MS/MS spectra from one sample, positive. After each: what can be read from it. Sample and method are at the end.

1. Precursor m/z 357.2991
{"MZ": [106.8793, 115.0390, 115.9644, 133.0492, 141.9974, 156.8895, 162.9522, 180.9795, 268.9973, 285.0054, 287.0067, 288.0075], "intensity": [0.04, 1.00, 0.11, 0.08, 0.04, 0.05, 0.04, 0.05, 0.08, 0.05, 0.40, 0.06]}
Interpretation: Likely formula C21H40O4 ([M+H]+, ion C21H41O4+). Estimated probability 0.95. Eluted at 0.1 min.
Peaks: m/z 115.0390 C5H7O3+; m/z 133.0492 C5H9O4+

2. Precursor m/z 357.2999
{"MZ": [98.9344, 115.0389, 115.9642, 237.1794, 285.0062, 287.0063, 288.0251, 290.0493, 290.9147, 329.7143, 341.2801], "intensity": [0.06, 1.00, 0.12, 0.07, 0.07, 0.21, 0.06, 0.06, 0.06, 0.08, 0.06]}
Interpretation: Likely formula C21H40O4 ([M+H]+, ion C21H41O4+). Estimated probability 0.93. Eluted at 1.1 min.
Peaks: m/z 115.0389 C5H7O3+

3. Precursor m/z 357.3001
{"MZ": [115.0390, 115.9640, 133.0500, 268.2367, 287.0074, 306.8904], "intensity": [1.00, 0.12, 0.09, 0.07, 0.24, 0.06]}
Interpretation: Likely formula C21H40O4 ([M+H]+, ion C21H41O4+). Estimated probability 0.97. Eluted at 2.2 min.
Peaks: m/z 115.0390 C5H7O3+; m/z 133.0500 C5H9O4+

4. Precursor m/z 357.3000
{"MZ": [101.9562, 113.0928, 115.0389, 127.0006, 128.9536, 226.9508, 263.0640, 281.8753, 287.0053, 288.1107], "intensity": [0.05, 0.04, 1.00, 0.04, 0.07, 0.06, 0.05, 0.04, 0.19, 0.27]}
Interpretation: Likely formula C21H40O4 ([M+H]+, ion C21H41O4+). Estimated probability 0.93. Eluted at 4.6 min.
Peaks: m/z 115.0389 C5H7O3+

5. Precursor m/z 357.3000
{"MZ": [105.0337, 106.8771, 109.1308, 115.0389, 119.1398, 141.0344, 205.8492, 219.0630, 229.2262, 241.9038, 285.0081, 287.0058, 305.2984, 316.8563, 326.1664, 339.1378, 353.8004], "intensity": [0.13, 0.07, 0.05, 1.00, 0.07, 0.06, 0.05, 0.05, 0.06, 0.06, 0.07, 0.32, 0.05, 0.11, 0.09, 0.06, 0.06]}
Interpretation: Likely formula C21H40O4 ([M+H]+, ion C21H41O4+). Likely class: Fatty Acyls. Estimated probability 0.91. Eluted at 5.9 min.
Peaks: m/z 105.0337 C7H5O+; m/z 115.0389 C5H7O3+

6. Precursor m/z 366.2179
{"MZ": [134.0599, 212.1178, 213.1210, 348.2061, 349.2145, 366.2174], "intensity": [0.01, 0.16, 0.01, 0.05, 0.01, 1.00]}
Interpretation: Likely formula C22H27N3O2 ([M+H]+, ion C22H28N3O2+). Estimated probability 0.84. Eluted at 6.5 min.
Peaks: m/z 134.0599 C8H8NO+; m/z 212.1178 C13H14N3+; m/z 348.2061 C22H26N3O+; m/z 366.2174 C22H28N3O2+ (precursor)

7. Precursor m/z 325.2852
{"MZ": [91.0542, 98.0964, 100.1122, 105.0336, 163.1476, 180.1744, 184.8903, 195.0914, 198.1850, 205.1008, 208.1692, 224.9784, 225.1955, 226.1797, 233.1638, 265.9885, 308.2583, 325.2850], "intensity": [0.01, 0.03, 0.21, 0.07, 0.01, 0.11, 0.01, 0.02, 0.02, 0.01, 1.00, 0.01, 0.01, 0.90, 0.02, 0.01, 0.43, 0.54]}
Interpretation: Composition C19H37N2O2+; not identified further. Estimated probability 0.98. Eluted at 6.9 min.
Peaks: m/z 100.1122 C6H14N+; m/z 105.0336 C7H5O+; m/z 180.1744 C12H22N+; m/z 208.1692 C13H22NO+; m/z 226.1797 C13H24NO2+; m/z 308.2583 C19H34NO2+; m/z 325.2850 C19H37N2O2+ (precursor)

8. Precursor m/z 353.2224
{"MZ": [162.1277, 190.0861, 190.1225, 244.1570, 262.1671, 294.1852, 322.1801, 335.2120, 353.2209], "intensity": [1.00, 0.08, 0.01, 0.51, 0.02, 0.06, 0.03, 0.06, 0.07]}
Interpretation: Composition C22H29N2O2+; not identified further. Likely class: Oxazinanes. Estimated probability 1.00. Eluted at 7.3 min.
Peaks: m/z 162.1277 C11H16N+; m/z 190.0861 C11H12NO2+; m/z 244.1570 C15H20N2O+•; m/z 294.1852 C20H24NO+; m/z 335.2120 C22H27N2O+; m/z 353.2209 C22H29N2O2+ (precursor)

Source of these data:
Source: Homo sapiens
MS platform: LTQ Orbitrap Velos
Extract: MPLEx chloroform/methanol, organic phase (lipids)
Material: cultured lung cells, lipid extract
Strain: Calu-3
Treatment: mock infection
Method: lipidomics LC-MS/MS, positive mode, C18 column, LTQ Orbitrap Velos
Time: 7 h
Project: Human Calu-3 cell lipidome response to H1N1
Keywords: omics, lipidomics, H7N9
